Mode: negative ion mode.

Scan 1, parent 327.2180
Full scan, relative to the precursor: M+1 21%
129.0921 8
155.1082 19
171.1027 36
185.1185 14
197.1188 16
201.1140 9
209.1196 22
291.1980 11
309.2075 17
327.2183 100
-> C18H31O5-; most likely C18H32O5 as [M-H]-. No structure assigned. Elutes at 4.7 min. Collision energy 30.
Peaks: 327.2183 C18H31O5- precursor | 309.2075 C18H29O4- (loss of H2O) | 201.1140 C10H17O4- (loss of C8H14O) | 197.1188 C11H17O3- (loss of C7H14O2) | 185.1185 C10H17O3- (loss of C8H14O2) | 171.1027 C9H15O3- (loss of C9H16O2) | 155.1082 C9H15O2- (loss of C9H16O3) | 129.0921 C7H13O2- (loss of C11H18O3)

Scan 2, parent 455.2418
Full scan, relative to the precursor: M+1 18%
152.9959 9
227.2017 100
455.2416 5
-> [M-H]- of LPG 14:0, C20H41O9P (rule-based lipid annotation). Elutes at 4.8 min. Collision energy 30.
Peaks: 455.2416 C20H40O9P- precursor | 227.2017 C14H27O2- | 152.9959 C3H6O5P-

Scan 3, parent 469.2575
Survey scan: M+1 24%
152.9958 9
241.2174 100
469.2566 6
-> Lipid: LPG 15:0 (C21H43O9P, [M-H]-). The spectrum gives chain length, not branching or attachment site. Elutes at 4.8 min. Collision energy 30.
Peaks: 469.2566 C21H42O9P- precursor | 241.2174 C15H29O2- | 152.9958 C3H6O5P-

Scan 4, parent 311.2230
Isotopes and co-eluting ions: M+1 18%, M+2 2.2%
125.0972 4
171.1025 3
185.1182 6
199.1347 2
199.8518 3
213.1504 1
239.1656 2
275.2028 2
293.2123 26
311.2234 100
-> Composition C18H31O4-; not identified further. Class: Fatty Acyls. Elutes at 4.8 min. Collision energy 30.
Peaks: 311.2234 C18H31O4- precursor | 293.2123 C18H29O3- (loss of H2O) | 239.1656 C14H23O3- (loss of C4H8O) | 213.1504 C12H21O3- (loss of C6H10O) | 199.1347 C11H19O3- (loss of C7H12O) | 185.1182 C10H17O3- (loss of C8H14O) | 171.1025 C9H15O3- (loss of C9H16O) | 125.0972 C8H13O- (loss of C10H18O3)

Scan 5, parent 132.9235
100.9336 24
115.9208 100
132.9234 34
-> No annotation. Elutes at 4.8 min. Collision energy 30.

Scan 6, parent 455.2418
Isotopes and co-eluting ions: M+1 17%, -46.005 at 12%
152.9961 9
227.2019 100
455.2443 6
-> [M-H]- of LPG 14:0, C20H41O9P (rule-based lipid annotation). Elutes at 4.7 min. Collision energy 30.
Peaks: 455.2443 C20H40O9P- precursor | 227.2019 C14H27O2- | 152.9961 C3H6O5P-

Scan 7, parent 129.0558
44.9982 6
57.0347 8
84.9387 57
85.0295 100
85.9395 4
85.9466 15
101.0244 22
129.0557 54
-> Composition C6H9O3-; not identified further. Elutes at 4.7 min. Collision energy 30.
Peaks: 129.0557 C6H9O3- precursor | 101.0244 C4H5O3- (loss of C2H4) | 85.0295 C4H5O2- (loss of C2H4O) | 57.0347 C3H5O- (loss of C3H4O2) | 44.9982 CHO2- (loss of C5H8O)

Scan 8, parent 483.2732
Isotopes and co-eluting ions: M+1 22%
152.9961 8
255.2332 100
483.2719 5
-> lysophosphatidylglycerol; LPG 16:0; C22H45O9P; [M-H]-. Branching and the place of the chain on the backbone are not determined. Elutes at 4.7 min. Collision energy 30.
Peaks: 483.2719 C22H44O9P- precursor | 255.2332 C16H31O2- | 152.9961 C3H6O5P-

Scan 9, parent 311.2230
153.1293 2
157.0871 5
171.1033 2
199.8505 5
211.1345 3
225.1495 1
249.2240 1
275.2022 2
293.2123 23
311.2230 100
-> Composition C18H31O4-; not identified further. Elutes at 4.9 min. Collision energy 30.
Peaks: 311.2230 C18H31O4- precursor | 293.2123 C18H29O3- (loss of H2O) | 275.2022 C18H27O2- (loss of 2 H2O) | 225.1495 C13H21O3- (loss of C5H10O) | 211.1345 C12H19O3- (loss of C6H12O) | 171.1033 C9H15O3- (loss of C9H16O) | 157.0871 C8H13O3- (loss of C10H18O) | 153.1293 C10H17O- (loss of C8H14O3)

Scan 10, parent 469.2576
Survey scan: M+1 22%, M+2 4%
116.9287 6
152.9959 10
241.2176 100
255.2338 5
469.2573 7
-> lysophosphatidylglycerol; LPG 15:0; C21H43O9P; [M-H]-. Elutes at 4.7 min. Collision energy 30.
Peaks: 469.2573 C21H42O9P- precursor | 241.2176 C15H29O2- | 152.9959 C3H6O5P-

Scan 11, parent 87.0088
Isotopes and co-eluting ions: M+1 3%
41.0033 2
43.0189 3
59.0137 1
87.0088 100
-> Composition C3H3O3-; not identified further. Elutes at 4.8 min. Collision energy 30.
Peaks: 87.0088 C3H3O3- precursor | 59.0137 C2H3O2- (loss of CO) | 43.0189 C2H3O- (loss of CO2) | 41.0033 C2HO- (loss of CH2O2)

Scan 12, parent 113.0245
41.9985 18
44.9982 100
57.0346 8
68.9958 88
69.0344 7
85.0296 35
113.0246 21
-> Composition C5H5O3-; not identified further. May be an in-source fragment. Elutes at 4.7 min. Collision energy 30.
Peaks: 113.0246 C5H5O3- precursor | 85.0296 C4H5O2- (loss of CO) | 69.0344 C4H5O- (loss of CO2) | 57.0346 C3H5O- (loss of C2O2) | 44.9982 CHO2- (loss of C4H4O)

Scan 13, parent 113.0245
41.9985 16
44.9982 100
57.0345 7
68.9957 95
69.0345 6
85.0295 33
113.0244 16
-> Composition C5H5O3-; not identified further. Elutes at 4.9 min. Collision energy 30.
Peaks: 113.0244 C5H5O3- precursor | 85.0295 C4H5O2- (loss of CO) | 69.0345 C4H5O- (loss of CO2) | 57.0345 C3H5O- (loss of C2O2) | 44.9982 CHO2- (loss of C4H4O)

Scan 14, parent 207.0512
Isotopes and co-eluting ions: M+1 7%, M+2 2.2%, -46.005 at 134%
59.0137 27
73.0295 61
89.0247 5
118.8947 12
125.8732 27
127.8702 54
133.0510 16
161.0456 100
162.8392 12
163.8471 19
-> Composition C7H11O7-; not identified further. Elutes at 4.7 min. Collision energy 30.
Peaks: 161.0456 C6H9O5- (loss of CH2O2) | 133.0510 C5H9O4- (loss of C2H2O3) | 89.0247 C3H5O3- (loss of C4H6O4) | 73.0295 C3H5O2- (loss of C4H6O5) | 59.0137 C2H3O2- (loss of C5H8O5)

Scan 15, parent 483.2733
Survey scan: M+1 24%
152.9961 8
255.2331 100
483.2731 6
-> Level 3: LPG 16:0 | C22H45O9P | [M-H]-. Elutes at 4.8 min. Collision energy 30.
Peaks: 483.2731 C22H44O9P- precursor | 255.2331 C16H31O2- | 152.9961 C3H6O5P-

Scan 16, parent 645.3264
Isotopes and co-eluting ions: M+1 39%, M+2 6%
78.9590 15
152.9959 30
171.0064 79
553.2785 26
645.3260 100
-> Best formula C28H55O14P as [M-H]-; not identified further. Elutes at 4.8 min. Collision energy 30.
Peaks: 645.3260 C28H54O14P- precursor | 553.2785 C25H46O11P- (loss of C3H8O3) | 171.0064 C3H8O6P- | 152.9959 C3H6O5P- | 78.9590 O3P-

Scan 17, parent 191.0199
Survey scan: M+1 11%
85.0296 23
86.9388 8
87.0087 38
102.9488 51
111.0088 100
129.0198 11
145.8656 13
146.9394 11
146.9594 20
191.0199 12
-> Putatively Citric acid (C6H8O7, [M-H]-): O=C(O)CC(O)(CC(=O)O)C(=O)O. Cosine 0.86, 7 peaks. Elutes at 4.7 min. Collision energy 30.
Peaks: 191.0199 C6H7O7- precursor | 129.0198 C5H5O4- (loss of CH2O3) | 111.0088 C5H3O3- (loss of CH4O4) | 87.0087 C3H3O3- (loss of C3H4O4) | 85.0296 C4H5O2- (loss of C2H2O5)

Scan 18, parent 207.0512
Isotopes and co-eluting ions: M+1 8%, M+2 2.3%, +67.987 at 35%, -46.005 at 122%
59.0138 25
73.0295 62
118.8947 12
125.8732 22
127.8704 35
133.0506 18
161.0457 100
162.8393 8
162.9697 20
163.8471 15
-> Composition C7H11O7-; not identified further. Elutes at 4.8 min. Collision energy 30.
Peaks: 161.0457 C6H9O5- (loss of CH2O2) | 133.0506 C5H9O4- (loss of C2H2O3) | 73.0295 C3H5O2- (loss of C4H6O5) | 59.0138 C2H3O2- (loss of C5H8O5)

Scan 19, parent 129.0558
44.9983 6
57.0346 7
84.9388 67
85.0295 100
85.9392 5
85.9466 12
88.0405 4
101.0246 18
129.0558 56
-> Composition C6H9O3-; not identified further. Elutes at 4.8 min. Collision energy 30.
Peaks: 129.0558 C6H9O3- precursor | 101.0246 C4H5O3- (loss of C2H4) | 85.0295 C4H5O2- (loss of C2H4O) | 57.0346 C3H5O- (loss of C3H4O2) | 44.9983 CHO2- (loss of C5H8O)

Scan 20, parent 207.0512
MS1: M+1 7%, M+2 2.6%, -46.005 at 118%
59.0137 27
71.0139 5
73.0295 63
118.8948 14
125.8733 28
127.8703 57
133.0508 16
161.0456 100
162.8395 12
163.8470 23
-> Composition C7H11O7-; not identified further. Elutes at 4.9 min. Collision energy 30.
Peaks: 161.0456 C6H9O5- (loss of CH2O2) | 133.0508 C5H9O4- (loss of C2H2O3) | 73.0295 C3H5O2- (loss of C4H6O5) | 71.0139 C3H3O2- (loss of C4H8O5) | 59.0137 C2H3O2- (loss of C5H8O5)

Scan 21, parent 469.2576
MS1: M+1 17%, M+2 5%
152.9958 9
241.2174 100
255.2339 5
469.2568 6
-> Level 3: LPG 15:0 | C21H43O9P | [M-H]-. Elutes at 4.9 min. Collision energy 30.
Peaks: 469.2568 C21H42O9P- precursor | 241.2174 C15H29O2- | 152.9958 C3H6O5P-

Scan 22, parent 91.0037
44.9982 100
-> Composition C2H3O4-; not identified further. Elutes at 4.8 min. Collision energy 30.
Peaks: 44.9982 CHO2- (loss of CH2O2)

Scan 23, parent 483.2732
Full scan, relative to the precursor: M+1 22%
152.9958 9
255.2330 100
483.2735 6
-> Lipid: LPG 16:0 (C22H45O9P, [M-H]-). Elutes at 4.9 min. Collision energy 30.
Peaks: 483.2735 C22H44O9P- precursor | 255.2330 C16H31O2- | 152.9958 C3H6O5P-

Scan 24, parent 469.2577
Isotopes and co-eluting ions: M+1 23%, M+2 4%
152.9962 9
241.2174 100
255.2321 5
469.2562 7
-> Level 3: LPG 15:0 | C21H43O9P | [M-H]-. Elutes at 4.7 min. Collision energy 30.
Peaks: 469.2562 C21H42O9P- precursor | 241.2174 C15H29O2- | 152.9962 C3H6O5P-

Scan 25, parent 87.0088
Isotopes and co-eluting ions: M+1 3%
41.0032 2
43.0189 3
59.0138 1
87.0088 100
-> Composition C3H3O3-; not identified further. Elutes at 4.7 min. Collision energy 30.
Peaks: 87.0088 C3H3O3- precursor | 59.0138 C2H3O2- (loss of CO) | 43.0189 C2H3O- (loss of CO2) | 41.0032 C2HO- (loss of CH2O2)

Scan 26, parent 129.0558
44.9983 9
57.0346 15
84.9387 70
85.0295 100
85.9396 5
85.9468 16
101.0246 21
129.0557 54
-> Composition C6H9O3-; not identified further. Elutes at 4.9 min. Collision energy 30.
Peaks: 129.0557 C6H9O3- precursor | 101.0246 C4H5O3- (loss of C2H4) | 85.0295 C4H5O2- (loss of C2H4O) | 57.0346 C3H5O- (loss of C3H4O2) | 44.9983 CHO2- (loss of C5H8O)

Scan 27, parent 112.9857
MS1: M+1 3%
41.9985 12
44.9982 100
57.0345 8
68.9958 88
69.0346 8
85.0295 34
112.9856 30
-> Composition C2H2NaO4-; not identified further. Another ion of the same compound would help confirm this. Elutes at 4.9 min. Collision energy 30.
Peaks: 112.9856 C2H2NaO4- precursor | 68.9958 CH2NaO2- (loss of CO2) | 44.9982 CHO2- (loss of CHNaO2)

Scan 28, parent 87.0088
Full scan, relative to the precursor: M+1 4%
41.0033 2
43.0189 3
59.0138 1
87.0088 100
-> Composition C3H3O3-; not identified further. Elutes at 4.7 min. Collision energy 30.
Peaks: 87.0088 C3H3O3- precursor | 59.0138 C2H3O2- (loss of CO) | 43.0189 C2H3O- (loss of CO2) | 41.0033 C2HO- (loss of CH2O2)

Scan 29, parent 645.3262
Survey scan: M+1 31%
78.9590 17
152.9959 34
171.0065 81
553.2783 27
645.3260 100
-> C28H54O14P- fits the precursor and fragments; [M-H]- of C28H55O14P. Structure not assigned. Elutes at 4.9 min. Collision energy 30.
Peaks: 645.3260 C28H54O14P- precursor | 553.2783 C25H46O11P- (loss of C3H8O3) | 171.0065 C3H8O6P- | 152.9959 C3H6O5P- | 78.9590 O3P-

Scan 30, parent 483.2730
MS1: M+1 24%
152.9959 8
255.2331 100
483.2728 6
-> lysophosphatidylglycerol; LPG 16:0; C22H45O9P; [M-H]-. Elutes at 4.9 min. Collision energy 30.
Peaks: 483.2728 C22H44O9P- precursor | 255.2331 C16H31O2- | 152.9959 C3H6O5P-

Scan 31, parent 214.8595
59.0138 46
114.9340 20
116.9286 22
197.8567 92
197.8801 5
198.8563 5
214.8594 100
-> Not annotated. Elutes at 4.8 min. Collision energy 30.

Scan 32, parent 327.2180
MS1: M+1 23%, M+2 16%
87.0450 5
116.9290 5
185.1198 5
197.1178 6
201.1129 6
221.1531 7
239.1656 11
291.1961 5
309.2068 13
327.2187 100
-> C18H31O5-; most likely C18H32O5 as [M-H]-. No structure assigned. Elutes at 4.8 min. Collision energy 30.
Peaks: 327.2187 C18H31O5- precursor | 309.2068 C18H29O4- (loss of H2O) | 291.1961 C18H27O3- (loss of 2 H2O) | 239.1656 C14H23O3- (loss of C4H8O2) | 201.1129 C10H17O4- (loss of C8H14O) | 197.1178 C11H17O3- (loss of C7H14O2) | 87.0450 C4H7O2-

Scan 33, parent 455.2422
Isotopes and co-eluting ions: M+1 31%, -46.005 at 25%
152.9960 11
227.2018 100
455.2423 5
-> [M-H]- of LPG 14:0, C20H41O9P (rule-based lipid annotation). Elutes at 4.9 min. Collision energy 30.
Peaks: 455.2423 C20H40O9P- precursor | 227.2018 C14H27O2- | 152.9960 C3H6O5P-

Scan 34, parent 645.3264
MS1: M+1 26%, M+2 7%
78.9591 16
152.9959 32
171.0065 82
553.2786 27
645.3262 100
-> C28H54O14P- fits the precursor and fragments; [M-H]- of C28H55O14P. Structure not assigned. Elutes at 4.7 min. Collision energy 30.
Peaks: 645.3262 C28H54O14P- precursor | 553.2786 C25H46O11P- (loss of C3H8O3) | 171.0065 C3H8O6P- | 152.9959 C3H6O5P- | 78.9591 O3P-

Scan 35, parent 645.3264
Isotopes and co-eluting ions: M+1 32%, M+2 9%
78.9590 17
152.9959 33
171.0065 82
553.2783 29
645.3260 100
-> Level 4: C28H55O14P | [M-H]-. Elutes at 4.9 min. Collision energy 30.
Peaks: 645.3260 C28H54O14P- precursor | 553.2783 C25H46O11P- (loss of C3H8O3) | 171.0065 C3H8O6P- | 152.9959 C3H6O5P- | 78.9590 O3P-

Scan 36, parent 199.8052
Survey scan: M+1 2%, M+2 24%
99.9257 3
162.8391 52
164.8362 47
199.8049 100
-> Unassigned. Elutes at 4.9 min. Collision energy 30.

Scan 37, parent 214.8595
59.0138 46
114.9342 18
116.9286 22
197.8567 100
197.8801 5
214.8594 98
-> Unassigned. Elutes at 4.9 min. Collision energy 30.

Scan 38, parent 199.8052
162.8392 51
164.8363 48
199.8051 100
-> No confident match or formula. Elutes at 4.7 min. Collision energy 30.

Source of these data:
Source: Lacticaseibacillus casei
Acquired on: Thermo Orbitrap Exploris 120
Study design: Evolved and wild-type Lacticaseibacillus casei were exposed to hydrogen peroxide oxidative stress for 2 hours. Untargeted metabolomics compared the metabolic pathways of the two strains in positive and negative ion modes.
Method: negative ion mode, reversed phase
Time: 2 hours
Genotype: wild type
Medium: MRS
Treatment: hydrogen peroxide oxidative stress
Material: bacterial cells
Dose: 1.5 mM
Study: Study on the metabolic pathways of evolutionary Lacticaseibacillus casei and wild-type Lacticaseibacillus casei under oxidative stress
